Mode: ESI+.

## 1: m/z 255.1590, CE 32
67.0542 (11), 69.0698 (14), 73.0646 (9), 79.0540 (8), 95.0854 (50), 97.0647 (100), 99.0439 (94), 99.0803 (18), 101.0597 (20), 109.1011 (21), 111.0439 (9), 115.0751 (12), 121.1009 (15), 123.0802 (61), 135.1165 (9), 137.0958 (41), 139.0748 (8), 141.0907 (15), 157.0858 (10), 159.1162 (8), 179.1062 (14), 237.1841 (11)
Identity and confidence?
The ion is C14H23O4+. Eluted at 1.9 min.
Assigned peaks: m/z 67.0542 C5H7+; m/z 69.0698 C5H9+; m/z 73.0646 C4H9O+; m/z 79.0540 C6H7+; m/z 95.0854 C7H11+; m/z 97.0647 C6H9O+; m/z 99.0439 C5H7O2+; m/z 99.0803 C6H11O+; m/z 101.0597 C5H9O2+; m/z 109.1011 C8H13+; m/z 111.0439 C6H7O2+; m/z 115.0751 C6H11O2+; m/z 135.1165 C10H15+; m/z 137.0958 C9H13O+; m/z 139.0748 C8H11O2+; m/z 141.0907 C8H13O2+; m/z 157.0858 C8H13O3+ (loss of C6H10O); m/z 159.1162 C12H15+ (loss of C2H8O4); m/z 179.1062 C11H15O2+ (loss of C3H8O2)

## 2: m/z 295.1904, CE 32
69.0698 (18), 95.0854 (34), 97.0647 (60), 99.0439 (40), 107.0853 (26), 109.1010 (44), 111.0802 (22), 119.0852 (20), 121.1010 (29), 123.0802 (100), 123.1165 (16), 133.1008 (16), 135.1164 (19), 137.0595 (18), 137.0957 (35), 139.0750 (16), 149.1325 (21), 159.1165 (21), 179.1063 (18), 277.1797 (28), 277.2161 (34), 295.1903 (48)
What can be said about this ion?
The ion is C17H27O4+. Eluted at 1.9 min.
Assigned peaks: m/z 69.0698 C5H9+; m/z 95.0854 C7H11+; m/z 97.0647 C6H9O+; m/z 99.0439 C5H7O2+; m/z 107.0853 C8H11+; m/z 109.1010 C8H13+; m/z 111.0802 C7H11O+; m/z 119.0852 C9H11+; m/z 133.1008 C10H13+; m/z 135.1164 C10H15+; m/z 137.0595 C8H9O2+; m/z 137.0957 C9H13O+; m/z 139.0750 C8H11O2+; m/z 149.1325 C11H17+; m/z 159.1165 C12H15+; m/z 179.1063 C11H15O2+; m/z 277.1797 C17H25O3+ (loss of H2O); m/z 295.1903 C17H27O4+ (precursor)

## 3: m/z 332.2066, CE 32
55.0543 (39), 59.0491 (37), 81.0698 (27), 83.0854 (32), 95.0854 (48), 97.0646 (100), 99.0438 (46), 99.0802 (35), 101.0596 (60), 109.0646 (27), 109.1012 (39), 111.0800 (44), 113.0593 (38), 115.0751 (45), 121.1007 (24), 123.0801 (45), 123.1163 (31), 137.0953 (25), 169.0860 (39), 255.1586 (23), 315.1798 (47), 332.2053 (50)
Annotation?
The ion is C16H30NO6+. Eluted at 2.0 min.
Assigned peaks: m/z 55.0543 C4H7+; m/z 59.0491 C3H7O+; m/z 81.0698 C6H9+; m/z 83.0854 C6H11+; m/z 95.0854 C7H11+; m/z 97.0646 C6H9O+; m/z 99.0438 C5H7O2+; m/z 99.0802 C6H11O+; m/z 101.0596 C5H9O2+; m/z 109.0646 C7H9O+; m/z 109.1012 C8H13+; m/z 111.0800 C7H11O+; m/z 113.0593 C6H9O2+; m/z 115.0751 C6H11O2+; m/z 137.0953 C9H13O+; m/z 169.0860 C9H13O3+; m/z 255.1586 C14H23O4+ (loss of C2H7NO2); m/z 315.1798 C16H27O6+ (loss of NH3); m/z 332.2053 C16H30NO6+ (precursor)

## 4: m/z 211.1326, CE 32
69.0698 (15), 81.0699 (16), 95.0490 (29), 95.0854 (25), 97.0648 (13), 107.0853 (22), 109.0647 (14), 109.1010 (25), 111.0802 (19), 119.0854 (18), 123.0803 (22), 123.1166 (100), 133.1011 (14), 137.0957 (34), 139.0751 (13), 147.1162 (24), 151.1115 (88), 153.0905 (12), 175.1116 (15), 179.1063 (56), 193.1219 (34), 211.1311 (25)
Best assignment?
C12H19O3+; most likely C12H18O3 as [M+H]+. No structure assigned. Eluted at 2.0 min.
Assigned peaks: m/z 69.0698 C5H9+; m/z 81.0699 C6H9+; m/z 95.0490 C6H7O+; m/z 95.0854 C7H11+; m/z 97.0648 C6H9O+; m/z 107.0853 C8H11+; m/z 109.0647 C7H9O+; m/z 109.1010 C8H13+; m/z 111.0802 C7H11O+; m/z 119.0854 C9H11+ (loss of C3H8O3); m/z 133.1011 C10H13+ (loss of C2H6O3); m/z 137.0957 C9H13O+ (loss of C3H6O2); m/z 139.0751 C8H11O2+ (loss of C4H8O); m/z 147.1162 C11H15+ (loss of CH2O2 + H2O); m/z 151.1115 C10H15O+ (loss of C2H4O2); m/z 153.0905 C9H13O2+ (loss of C3H6O); m/z 175.1116 C12H15O+ (loss of 2 H2O); m/z 179.1063 C11H15O2+ (loss of CH4O); m/z 193.1219 C12H17O2+ (loss of H2O); m/z 211.1311 C12H19O3+ (precursor)

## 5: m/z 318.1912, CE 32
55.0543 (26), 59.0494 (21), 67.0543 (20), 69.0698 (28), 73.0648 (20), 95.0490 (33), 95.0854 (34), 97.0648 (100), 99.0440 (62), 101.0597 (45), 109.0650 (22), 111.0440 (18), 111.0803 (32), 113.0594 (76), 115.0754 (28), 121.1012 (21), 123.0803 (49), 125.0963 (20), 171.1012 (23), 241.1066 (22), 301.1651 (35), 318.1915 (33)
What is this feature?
The ion is C15H28NO6+. Eluted at 2.0 min.
Assigned peaks: m/z 55.0543 C4H7+; m/z 59.0494 C3H7O+; m/z 67.0543 C5H7+; m/z 69.0698 C5H9+; m/z 73.0648 C4H9O+; m/z 95.0490 C6H7O+; m/z 95.0854 C7H11+; m/z 97.0648 C6H9O+; m/z 99.0440 C5H7O2+; m/z 101.0597 C5H9O2+; m/z 109.0650 C7H9O+; m/z 111.0440 C6H7O2+; m/z 111.0803 C7H11O+; m/z 113.0594 C6H9O2+; m/z 115.0754 C6H11O2+; m/z 125.0963 C8H13O+; m/z 171.1012 C9H15O3+; m/z 241.1066 C12H17O5+ (loss of C3H11NO); m/z 301.1651 C15H25O6+ (loss of NH3); m/z 318.1915 C15H28NO6+ (precursor)

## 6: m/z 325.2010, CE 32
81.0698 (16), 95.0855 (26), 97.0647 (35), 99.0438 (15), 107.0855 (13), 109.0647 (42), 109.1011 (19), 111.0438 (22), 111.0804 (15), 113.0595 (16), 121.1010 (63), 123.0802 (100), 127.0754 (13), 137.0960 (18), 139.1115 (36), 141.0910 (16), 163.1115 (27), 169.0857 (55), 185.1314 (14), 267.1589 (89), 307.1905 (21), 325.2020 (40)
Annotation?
The ion is C18H29O5+. Eluted at 2.0 min.
Assigned peaks: m/z 81.0698 C6H9+; m/z 95.0855 C7H11+; m/z 97.0647 C6H9O+; m/z 99.0438 C5H7O2+; m/z 107.0855 C8H11+; m/z 109.0647 C7H9O+; m/z 109.1011 C8H13+; m/z 111.0438 C6H7O2+; m/z 111.0804 C7H11O+; m/z 113.0595 C6H9O2+; m/z 127.0754 C7H11O2+; m/z 137.0960 C9H13O+; m/z 139.1115 C9H15O+; m/z 141.0910 C8H13O2+; m/z 163.1115 C11H15O+; m/z 169.0857 C9H13O3+; m/z 267.1589 C15H23O4+ (loss of C3H6O); m/z 307.1905 C18H27O4+ (loss of H2O); m/z 325.2020 C18H29O5+ (precursor)

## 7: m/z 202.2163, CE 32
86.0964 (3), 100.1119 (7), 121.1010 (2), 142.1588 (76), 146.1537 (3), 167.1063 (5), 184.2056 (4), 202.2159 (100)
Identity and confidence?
C12H28NO+; most likely C12H27NO as [M+H]+. No structure assigned. Eluted at 2.0 min.
Chance of each structure for C12H27NO [M+H]+: 4-(dibutylamino)butan-2-ol, CCCCN(CCCC)CCC(C)O (in silico) 16%; none of these 84%
Assigned peaks: m/z 100.1119 C6H14N+; m/z 142.1588 C9H20N+ (loss of C3H8O); m/z 184.2056 C12H26N+ (loss of H2O); m/z 202.2159 C12H28NO+ (precursor)

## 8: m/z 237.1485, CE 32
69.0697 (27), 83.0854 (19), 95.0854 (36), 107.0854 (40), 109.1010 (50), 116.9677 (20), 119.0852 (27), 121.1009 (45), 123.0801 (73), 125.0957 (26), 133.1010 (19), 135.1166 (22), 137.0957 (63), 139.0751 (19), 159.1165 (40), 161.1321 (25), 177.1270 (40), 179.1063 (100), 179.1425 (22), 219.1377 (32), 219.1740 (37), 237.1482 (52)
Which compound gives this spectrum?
C14H21O3+; most likely C14H20O3 as [M+H]+. No structure assigned. Eluted at 2.0 min.
Chance of each structure for C14H20O3 [M+H]+: CC(=O)C=C(C)C12OOC(C=C1C)CC2(C)C 16%; none of these 84%
Assigned peaks: m/z 69.0697 C5H9+; m/z 83.0854 C6H11+; m/z 95.0854 C7H11+; m/z 107.0854 C8H11+; m/z 109.1010 C8H13+; m/z 119.0852 C9H11+; m/z 125.0957 C8H13O+; m/z 133.1010 C10H13+; m/z 135.1166 C10H15+; m/z 137.0957 C9H13O+; m/z 139.0751 C8H11O2+ (loss of C6H10O); m/z 159.1165 C12H15+ (loss of C2H6O3); m/z 161.1321 C12H17+ (loss of C2H4O3); m/z 177.1270 C12H17O+ (loss of C2H4O2); m/z 179.1063 C11H15O2+ (loss of C3H6O); m/z 179.1425 C12H19O+ (loss of C2H2O2); m/z 219.1377 C14H19O2+ (loss of H2O); m/z 237.1482 C14H21O3+ (precursor)

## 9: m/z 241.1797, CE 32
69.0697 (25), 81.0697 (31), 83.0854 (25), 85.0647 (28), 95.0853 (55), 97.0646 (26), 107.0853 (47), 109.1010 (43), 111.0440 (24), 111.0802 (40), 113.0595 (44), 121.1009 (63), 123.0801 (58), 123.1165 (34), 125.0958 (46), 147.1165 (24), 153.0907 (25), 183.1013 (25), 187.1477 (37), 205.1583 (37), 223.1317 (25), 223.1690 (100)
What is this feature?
The ion is C14H25O3+. Eluted at 2.0 min.
Assigned peaks: m/z 69.0697 C5H9+; m/z 81.0697 C6H9+; m/z 83.0854 C6H11+; m/z 85.0647 C5H9O+; m/z 95.0853 C7H11+; m/z 97.0646 C6H9O+; m/z 107.0853 C8H11+; m/z 109.1010 C8H13+; m/z 111.0440 C6H7O2+; m/z 111.0802 C7H11O+; m/z 113.0595 C6H9O2+; m/z 125.0958 C8H13O+; m/z 147.1165 C11H15+ (loss of C3H10O3); m/z 153.0907 C9H13O2+ (loss of C5H12O); m/z 183.1013 C10H15O3+ (loss of C4H10); m/z 187.1477 C14H19+ (loss of 3 H2O); m/z 205.1583 C14H21O+ (loss of 2 H2O); m/z 223.1690 C14H23O2+ (loss of H2O)

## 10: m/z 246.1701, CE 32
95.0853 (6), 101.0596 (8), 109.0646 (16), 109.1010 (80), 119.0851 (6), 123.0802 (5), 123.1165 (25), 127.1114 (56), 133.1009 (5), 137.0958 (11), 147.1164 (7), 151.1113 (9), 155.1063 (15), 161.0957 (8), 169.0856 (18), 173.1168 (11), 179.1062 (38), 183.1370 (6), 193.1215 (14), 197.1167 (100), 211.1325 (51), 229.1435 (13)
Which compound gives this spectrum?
The ion is C12H24NO4+. Likely class: Keto acids and derivatives. Eluted at 2.0 min.
Assigned peaks: m/z 95.0853 C7H11+; m/z 101.0596 C5H9O2+; m/z 109.0646 C7H9O+; m/z 109.1010 C8H13+; m/z 119.0851 C9H11+; m/z 127.1114 C8H15O+; m/z 133.1009 C10H13+; m/z 137.0958 C9H13O+; m/z 147.1164 C11H15+ (loss of CH9NO4); m/z 151.1113 C10H15O+ (loss of C2H9NO3); m/z 155.1063 C9H15O2+ (loss of C3H9NO2); m/z 161.0957 C11H13O+ (loss of CH11NO3); m/z 169.0856 C9H13O3+ (loss of C3H11NO); m/z 173.1168 C9H17O3+ (loss of C3H7NO); m/z 179.1062 C11H15O2+ (loss of CH9NO2); m/z 183.1370 C11H19O2+ (loss of CH5NO2); m/z 193.1215 C12H17O2+ (loss of 2 H2O + NH3); m/z 197.1167 C11H17O3+ (loss of CH7NO); m/z 211.1325 C12H19O3+ (loss of H2O + NH3); m/z 229.1435 C12H21O4+ (loss of NH3)

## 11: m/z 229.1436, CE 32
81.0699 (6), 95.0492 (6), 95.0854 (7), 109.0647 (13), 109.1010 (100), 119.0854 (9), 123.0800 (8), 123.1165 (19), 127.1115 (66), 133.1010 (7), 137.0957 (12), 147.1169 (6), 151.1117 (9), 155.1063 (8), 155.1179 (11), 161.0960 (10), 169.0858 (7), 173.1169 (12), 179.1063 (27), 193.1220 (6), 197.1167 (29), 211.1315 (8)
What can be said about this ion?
C12H21O4+; most likely C12H20O4 as [M+H]+. No structure assigned. Likely class: Keto acids and derivatives. Eluted at 2.0 min.
Assigned peaks: m/z 81.0699 C6H9+; m/z 95.0492 C6H7O+; m/z 95.0854 C7H11+; m/z 109.0647 C7H9O+; m/z 109.1010 C8H13+; m/z 119.0854 C9H11+; m/z 127.1115 C8H15O+; m/z 133.1010 C10H13+ (loss of C2H8O4); m/z 137.0957 C9H13O+ (loss of C3H8O3); m/z 147.1169 C11H15+ (loss of CH6O4); m/z 151.1117 C10H15O+ (loss of C2H6O3); m/z 155.1063 C9H15O2+ (loss of C3H6O2); m/z 161.0960 C11H13O+ (loss of CH8O3); m/z 169.0858 C9H13O3+ (loss of C3H8O); m/z 173.1169 C9H17O3+ (loss of C3H4O); m/z 179.1063 C11H15O2+ (loss of CH6O2); m/z 193.1220 C12H17O2+ (loss of 2 H2O); m/z 197.1167 C11H17O3+ (loss of CH4O); m/z 211.1315 C12H19O3+ (loss of H2O)

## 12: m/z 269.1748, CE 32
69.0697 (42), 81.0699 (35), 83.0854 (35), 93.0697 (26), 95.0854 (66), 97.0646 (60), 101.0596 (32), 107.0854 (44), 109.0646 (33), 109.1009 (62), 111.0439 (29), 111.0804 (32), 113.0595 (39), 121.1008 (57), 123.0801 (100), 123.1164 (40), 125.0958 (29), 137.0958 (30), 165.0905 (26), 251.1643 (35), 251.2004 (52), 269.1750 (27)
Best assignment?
The ion is C15H25O4+. Eluted at 2.0 min.
Assigned peaks: m/z 69.0697 C5H9+; m/z 81.0699 C6H9+; m/z 83.0854 C6H11+; m/z 93.0697 C7H9+; m/z 95.0854 C7H11+; m/z 97.0646 C6H9O+; m/z 101.0596 C5H9O2+; m/z 107.0854 C8H11+; m/z 109.0646 C7H9O+; m/z 109.1009 C8H13+; m/z 111.0439 C6H7O2+; m/z 111.0804 C7H11O+; m/z 113.0595 C6H9O2+; m/z 125.0958 C8H13O+; m/z 137.0958 C9H13O+; m/z 165.0905 C10H13O2+; m/z 251.1643 C15H23O3+ (loss of H2O); m/z 269.1750 C15H25O4+ (precursor)

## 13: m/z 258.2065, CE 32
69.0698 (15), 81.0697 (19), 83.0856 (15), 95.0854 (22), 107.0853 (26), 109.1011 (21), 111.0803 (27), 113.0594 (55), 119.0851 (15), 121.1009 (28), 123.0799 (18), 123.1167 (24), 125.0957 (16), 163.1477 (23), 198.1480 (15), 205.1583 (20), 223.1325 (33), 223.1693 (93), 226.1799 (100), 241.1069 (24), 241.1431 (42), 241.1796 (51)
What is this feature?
The ion is C14H28NO3+. Eluted at 2.1 min.
Assigned peaks: m/z 69.0698 C5H9+; m/z 81.0697 C6H9+; m/z 83.0856 C6H11+; m/z 95.0854 C7H11+; m/z 107.0853 C8H11+; m/z 109.1011 C8H13+; m/z 111.0803 C7H11O+; m/z 113.0594 C6H9O2+; m/z 119.0851 C9H11+; m/z 125.0957 C8H13O+; m/z 163.1477 C12H19+ (loss of C2H9NO3); m/z 198.1480 C11H20NO2+ (loss of C3H8O); m/z 205.1583 C14H21O+ (loss of 2 H2O + NH3); m/z 223.1693 C14H23O2+ (loss of H2O + NH3); m/z 226.1799 C13H24NO2+ (loss of CH4O); m/z 241.1796 C14H25O3+ (loss of NH3)

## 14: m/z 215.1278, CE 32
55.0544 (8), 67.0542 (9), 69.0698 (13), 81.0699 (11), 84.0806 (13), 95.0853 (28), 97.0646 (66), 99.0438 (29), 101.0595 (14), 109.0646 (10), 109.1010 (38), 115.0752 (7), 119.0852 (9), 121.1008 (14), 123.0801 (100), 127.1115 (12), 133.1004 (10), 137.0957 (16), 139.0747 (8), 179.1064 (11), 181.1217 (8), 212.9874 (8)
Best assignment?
Level 4: C11H18O4 | [M+H]+. Eluted at 2.1 min.
Assigned peaks: m/z 55.0544 C4H7+; m/z 67.0542 C5H7+; m/z 69.0698 C5H9+; m/z 81.0699 C6H9+; m/z 95.0853 C7H11+; m/z 97.0646 C6H9O+; m/z 99.0438 C5H7O2+; m/z 101.0595 C5H9O2+; m/z 109.0646 C7H9O+; m/z 109.1010 C8H13+; m/z 115.0752 C6H11O2+; m/z 119.0852 C9H11+ (loss of C2H8O4); m/z 127.1115 C8H15O+ (loss of C3H4O3); m/z 133.1004 C10H13+ (loss of CH6O4); m/z 137.0957 C9H13O+ (loss of C2H6O3); m/z 139.0747 C8H11O2+ (loss of C3H8O2); m/z 179.1064 C11H15O2+ (loss of 2 H2O)

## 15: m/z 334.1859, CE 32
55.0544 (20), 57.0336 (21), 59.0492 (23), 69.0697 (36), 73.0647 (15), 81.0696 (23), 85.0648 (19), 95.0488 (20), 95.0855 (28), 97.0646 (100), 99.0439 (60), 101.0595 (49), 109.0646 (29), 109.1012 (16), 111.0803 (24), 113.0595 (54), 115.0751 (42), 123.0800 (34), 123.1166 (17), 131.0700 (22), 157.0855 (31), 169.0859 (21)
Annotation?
C15H28NO7+; most likely C15H24O7 as [M+NH4]+. No structure assigned. Eluted at 2.1 min.
Assigned peaks: m/z 55.0544 C4H7+; m/z 57.0336 C3H5O+; m/z 59.0492 C3H7O+; m/z 69.0697 C5H9+; m/z 73.0647 C4H9O+; m/z 81.0696 C6H9+; m/z 85.0648 C5H9O+; m/z 95.0488 C6H7O+; m/z 95.0855 C7H11+; m/z 97.0646 C6H9O+; m/z 99.0439 C5H7O2+; m/z 101.0595 C5H9O2+; m/z 109.0646 C7H9O+; m/z 109.1012 C8H13+; m/z 111.0803 C7H11O+; m/z 113.0595 C6H9O2+; m/z 115.0751 C6H11O2+; m/z 131.0700 C6H11O3+; m/z 157.0855 C8H13O3+; m/z 169.0859 C9H13O3+

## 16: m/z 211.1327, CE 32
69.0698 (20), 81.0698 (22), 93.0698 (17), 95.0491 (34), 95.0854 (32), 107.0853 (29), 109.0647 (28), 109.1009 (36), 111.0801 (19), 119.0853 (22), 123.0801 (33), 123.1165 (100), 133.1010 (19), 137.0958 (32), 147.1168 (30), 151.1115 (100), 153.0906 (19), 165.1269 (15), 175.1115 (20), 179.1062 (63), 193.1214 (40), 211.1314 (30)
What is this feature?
The ion is C12H19O3+. Eluted at 2.1 min.
Assigned peaks: m/z 69.0698 C5H9+; m/z 81.0698 C6H9+; m/z 93.0698 C7H9+; m/z 95.0491 C6H7O+; m/z 95.0854 C7H11+; m/z 107.0853 C8H11+; m/z 109.0647 C7H9O+; m/z 109.1009 C8H13+; m/z 111.0801 C7H11O+; m/z 119.0853 C9H11+ (loss of C3H8O3); m/z 133.1010 C10H13+ (loss of C2H6O3); m/z 137.0958 C9H13O+ (loss of C3H6O2); m/z 147.1168 C11H15+ (loss of CH2O2 + H2O); m/z 151.1115 C10H15O+ (loss of C2H4O2); m/z 153.0906 C9H13O2+ (loss of C3H6O); m/z 165.1269 C11H17O+ (loss of CH2O2); m/z 175.1115 C12H15O+ (loss of 2 H2O); m/z 179.1062 C11H15O2+ (loss of CH4O); m/z 193.1214 C12H17O2+ (loss of H2O); m/z 211.1314 C12H19O3+ (precursor)

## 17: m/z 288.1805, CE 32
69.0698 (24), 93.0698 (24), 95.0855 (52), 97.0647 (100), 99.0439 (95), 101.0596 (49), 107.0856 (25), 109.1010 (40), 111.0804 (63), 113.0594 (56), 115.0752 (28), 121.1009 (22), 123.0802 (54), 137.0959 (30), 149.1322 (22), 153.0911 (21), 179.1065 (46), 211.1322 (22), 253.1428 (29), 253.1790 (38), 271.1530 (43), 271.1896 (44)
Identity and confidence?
The ion is C14H26NO5+. Eluted at 2.1 min.
Assigned peaks: m/z 69.0698 C5H9+; m/z 93.0698 C7H9+; m/z 95.0855 C7H11+; m/z 97.0647 C6H9O+; m/z 99.0439 C5H7O2+; m/z 101.0596 C5H9O2+; m/z 107.0856 C8H11+; m/z 109.1010 C8H13+; m/z 111.0804 C7H11O+; m/z 113.0594 C6H9O2+; m/z 115.0752 C6H11O2+; m/z 137.0959 C9H13O+; m/z 149.1322 C11H17+; m/z 153.0911 C9H13O2+; m/z 179.1065 C11H15O2+; m/z 211.1322 C12H19O3+ (loss of C2H7NO2); m/z 253.1428 C14H21O4+ (loss of H2O + NH3); m/z 271.1530 C14H23O5+ (loss of NH3)

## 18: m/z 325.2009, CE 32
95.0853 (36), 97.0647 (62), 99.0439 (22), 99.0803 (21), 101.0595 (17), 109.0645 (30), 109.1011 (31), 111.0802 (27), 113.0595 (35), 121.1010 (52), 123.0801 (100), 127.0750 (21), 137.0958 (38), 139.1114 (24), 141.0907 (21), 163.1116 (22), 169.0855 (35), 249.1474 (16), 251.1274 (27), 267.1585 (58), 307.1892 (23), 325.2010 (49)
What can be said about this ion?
The ion is C18H29O5+. Eluted at 2.1 min.
Assigned peaks: m/z 95.0853 C7H11+; m/z 97.0647 C6H9O+; m/z 99.0439 C5H7O2+; m/z 99.0803 C6H11O+; m/z 101.0595 C5H9O2+; m/z 109.0645 C7H9O+; m/z 109.1011 C8H13+; m/z 111.0802 C7H11O+; m/z 113.0595 C6H9O2+; m/z 127.0750 C7H11O2+; m/z 137.0958 C9H13O+; m/z 139.1114 C9H15O+; m/z 141.0907 C8H13O2+; m/z 163.1116 C11H15O+; m/z 169.0855 C9H13O3+; m/z 249.1474 C15H21O3+ (loss of C3H8O2); m/z 251.1274 C14H19O4+ (loss of C4H10O); m/z 267.1585 C15H23O4+ (loss of C3H6O); m/z 307.1892 C18H27O4+ (loss of H2O); m/z 325.2010 C18H29O5+ (precursor)

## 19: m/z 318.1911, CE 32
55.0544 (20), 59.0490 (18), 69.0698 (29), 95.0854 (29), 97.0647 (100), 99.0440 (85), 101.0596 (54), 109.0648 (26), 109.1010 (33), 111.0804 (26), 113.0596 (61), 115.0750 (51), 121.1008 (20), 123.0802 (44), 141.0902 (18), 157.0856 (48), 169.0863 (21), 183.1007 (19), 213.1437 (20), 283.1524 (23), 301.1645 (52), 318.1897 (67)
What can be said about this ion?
The ion is C15H28NO6+. Eluted at 2.1 min.
Assigned peaks: m/z 55.0544 C4H7+; m/z 59.0490 C3H7O+; m/z 69.0698 C5H9+; m/z 95.0854 C7H11+; m/z 97.0647 C6H9O+; m/z 99.0440 C5H7O2+; m/z 101.0596 C5H9O2+; m/z 109.0648 C7H9O+; m/z 109.1010 C8H13+; m/z 111.0804 C7H11O+; m/z 113.0596 C6H9O2+; m/z 115.0750 C6H11O2+; m/z 141.0902 C8H13O2+; m/z 157.0856 C8H13O3+; m/z 169.0863 C9H13O3+; m/z 183.1007 C10H15O3+; m/z 283.1524 C15H23O5+ (loss of H2O + NH3); m/z 301.1645 C15H25O6+ (loss of NH3); m/z 318.1897 C15H28NO6+ (precursor)

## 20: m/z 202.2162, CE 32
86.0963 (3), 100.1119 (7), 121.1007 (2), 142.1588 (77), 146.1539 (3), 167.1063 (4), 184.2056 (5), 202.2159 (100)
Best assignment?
C12H28NO+; most likely C12H27NO as [M+H]+. No structure assigned. Eluted at 2.1 min.
Chance of each structure for C12H27NO [M+H]+: 4-(dibutylamino)butan-2-ol, CCCCN(CCCC)CCC(C)O (in silico) 16%; none of these 84%
Assigned peaks: m/z 100.1119 C6H14N+; m/z 142.1588 C9H20N+ (loss of C3H8O); m/z 184.2056 C12H26N+ (loss of H2O); m/z 202.2159 C12H28NO+ (precursor)

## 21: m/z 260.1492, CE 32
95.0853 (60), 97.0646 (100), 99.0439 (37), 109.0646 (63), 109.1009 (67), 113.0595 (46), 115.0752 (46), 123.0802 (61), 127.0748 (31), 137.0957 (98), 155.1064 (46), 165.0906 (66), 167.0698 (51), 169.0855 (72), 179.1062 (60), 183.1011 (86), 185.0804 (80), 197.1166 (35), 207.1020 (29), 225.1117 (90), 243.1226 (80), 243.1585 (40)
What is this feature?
The ion is C12H22NO5+. Eluted at 2.1 min.
Assigned peaks: m/z 95.0853 C7H11+; m/z 97.0646 C6H9O+; m/z 99.0439 C5H7O2+; m/z 109.0646 C7H9O+; m/z 109.1009 C8H13+; m/z 113.0595 C6H9O2+; m/z 115.0752 C6H11O2+; m/z 127.0748 C7H11O2+; m/z 137.0957 C9H13O+; m/z 155.1064 C9H15O2+; m/z 165.0906 C10H13O2+ (loss of C2H9NO3); m/z 167.0698 C9H11O3+ (loss of C3H11NO2); m/z 169.0855 C9H13O3+ (loss of C3H9NO2); m/z 179.1062 C11H15O2+ (loss of CH7NO3); m/z 183.1011 C10H15O3+ (loss of C2H7NO2); m/z 185.0804 C9H13O4+ (loss of C3H9NO); m/z 197.1166 C11H17O3+ (loss of CH5NO2); m/z 207.1020 C12H15O3+ (loss of 2 H2O + NH3); m/z 225.1117 C12H17O4+ (loss of H2O + NH3); m/z 243.1226 C12H19O5+ (loss of NH3)

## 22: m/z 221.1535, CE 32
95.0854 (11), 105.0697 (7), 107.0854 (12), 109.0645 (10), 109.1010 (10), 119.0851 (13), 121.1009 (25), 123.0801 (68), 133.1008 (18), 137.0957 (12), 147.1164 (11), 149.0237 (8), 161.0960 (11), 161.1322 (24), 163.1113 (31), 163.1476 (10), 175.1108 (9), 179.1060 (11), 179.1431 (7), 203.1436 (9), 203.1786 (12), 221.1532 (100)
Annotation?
The ion is C14H21O2+. Eluted at 2.1 min.
Assigned peaks: m/z 95.0854 C7H11+; m/z 105.0697 C8H9+; m/z 107.0854 C8H11+; m/z 109.0645 C7H9O+; m/z 109.1010 C8H13+; m/z 119.0851 C9H11+; m/z 133.1008 C10H13+ (loss of C4H8O2); m/z 137.0957 C9H13O+ (loss of C5H8O); m/z 147.1164 C11H15+ (loss of C3H6O2); m/z 161.0960 C11H13O+ (loss of C3H8O); m/z 161.1322 C12H17+ (loss of C2H4O2); m/z 163.1113 C11H15O+ (loss of C3H6O); m/z 163.1476 C12H19+ (loss of C2H2O2); m/z 175.1108 C12H15O+ (loss of C2H6O); m/z 179.1060 C11H15O2+ (loss of C3H6); m/z 179.1431 C12H19O+ (loss of C2H2O); m/z 203.1436 C14H19O+ (loss of H2O); m/z 221.1532 C14H21O2+ (precursor)

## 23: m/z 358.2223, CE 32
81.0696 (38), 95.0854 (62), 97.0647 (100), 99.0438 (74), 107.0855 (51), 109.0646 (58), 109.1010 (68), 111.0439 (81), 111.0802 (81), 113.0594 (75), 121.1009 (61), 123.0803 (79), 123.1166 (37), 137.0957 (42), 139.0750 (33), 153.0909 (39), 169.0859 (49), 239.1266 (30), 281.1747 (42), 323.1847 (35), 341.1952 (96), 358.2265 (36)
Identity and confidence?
C18H32NO6+; most likely C18H28O6 as [M+NH4]+. No structure assigned. Eluted at 2.1 min.
Assigned peaks: m/z 81.0696 C6H9+; m/z 95.0854 C7H11+; m/z 97.0647 C6H9O+; m/z 99.0438 C5H7O2+; m/z 107.0855 C8H11+; m/z 109.0646 C7H9O+; m/z 109.1010 C8H13+; m/z 111.0439 C6H7O2+; m/z 111.0802 C7H11O+; m/z 113.0594 C6H9O2+; m/z 137.0957 C9H13O+; m/z 139.0750 C8H11O2+; m/z 153.0909 C9H13O2+; m/z 169.0859 C9H13O3+; m/z 239.1266 C13H19O4+; m/z 281.1747 C16H25O4+ (loss of C2H7NO2); m/z 323.1847 C18H27O5+ (loss of H2O + NH3); m/z 341.1952 C18H29O6+ (loss of NH3)

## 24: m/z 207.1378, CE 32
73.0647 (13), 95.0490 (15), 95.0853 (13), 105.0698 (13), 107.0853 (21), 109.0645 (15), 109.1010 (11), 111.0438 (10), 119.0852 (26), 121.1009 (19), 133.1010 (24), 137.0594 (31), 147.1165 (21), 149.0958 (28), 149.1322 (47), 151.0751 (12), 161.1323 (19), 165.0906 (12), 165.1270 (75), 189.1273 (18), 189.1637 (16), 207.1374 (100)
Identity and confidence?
The ion is C13H19O2+. Eluted at 2.1 min.
Chance of each structure for C13H18O2 [M+H]+: 4-Oxo-b-ionone, CC(=O)C=CC1=C(C)C(=O)CCC1(C)C 11%; 3,5,5-trimethyl-4-[(E)-3-oxobut-1-enyl]cyclohex-2-en-1-one, CC(=O)C=CC1C(C)=CC(=O)CC1(C)C 6%; none of these 83%
Assigned peaks: m/z 73.0647 C4H9O+; m/z 95.0490 C6H7O+; m/z 95.0853 C7H11+; m/z 105.0698 C8H9+; m/z 107.0853 C8H11+; m/z 109.0645 C7H9O+ (loss of C6H10O); m/z 109.1010 C8H13+ (loss of C5H6O2); m/z 111.0438 C6H7O2+ (loss of C7H12); m/z 119.0852 C9H11+ (loss of C4H8O2); m/z 133.1010 C10H13+ (loss of C3H6O2); m/z 137.0594 C8H9O2+ (loss of C5H10); m/z 147.1165 C11H15+ (loss of C2H4O2); m/z 149.0958 C10H13O+ (loss of C3H6O); m/z 149.1322 C11H17+ (loss of C2H2O2); m/z 151.0751 C9H11O2+ (loss of C4H8); m/z 161.1323 C12H17+ (loss of CH2O2); m/z 165.0906 C10H13O2+ (loss of C3H6); m/z 165.1270 C11H17O+ (loss of C2H2O); m/z 189.1273 C13H17O+ (loss of H2O); m/z 207.1374 C13H19O2+ (precursor)

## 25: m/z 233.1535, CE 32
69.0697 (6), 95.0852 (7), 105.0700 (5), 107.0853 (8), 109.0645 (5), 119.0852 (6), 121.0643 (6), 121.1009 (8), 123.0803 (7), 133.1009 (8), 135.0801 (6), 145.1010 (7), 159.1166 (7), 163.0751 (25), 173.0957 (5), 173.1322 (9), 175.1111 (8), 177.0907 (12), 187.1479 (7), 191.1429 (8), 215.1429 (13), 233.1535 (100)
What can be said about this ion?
The ion is C15H21O2+. Eluted at 2.1 min.
Assigned peaks: m/z 69.0697 C5H9+; m/z 95.0852 C7H11+; m/z 105.0700 C8H9+; m/z 107.0853 C8H11+; m/z 109.0645 C7H9O+; m/z 119.0852 C9H11+; m/z 121.0643 C8H9O+; m/z 133.1009 C10H13+; m/z 135.0801 C9H11O+ (loss of C6H10O); m/z 145.1010 C11H13+ (loss of C4H8O2); m/z 159.1166 C12H15+ (loss of C3H6O2); m/z 163.0751 C10H11O2+ (loss of C5H10); m/z 173.0957 C12H13O+ (loss of C3H8O); m/z 173.1322 C13H17+ (loss of C2H4O2); m/z 175.1111 C12H15O+ (loss of C3H6O); m/z 177.0907 C11H13O2+ (loss of C4H8); m/z 187.1479 C14H19+ (loss of CH2O2); m/z 191.1429 C13H19O+ (loss of C2H2O); m/z 215.1429 C15H19O+ (loss of H2O); m/z 233.1535 C15H21O2+ (precursor)

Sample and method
Sample origin: Mus musculus
MS platform: Thermo Q Exactive HF hybrid Orbitrap
Material: liver
Medium: standard chow diet
Data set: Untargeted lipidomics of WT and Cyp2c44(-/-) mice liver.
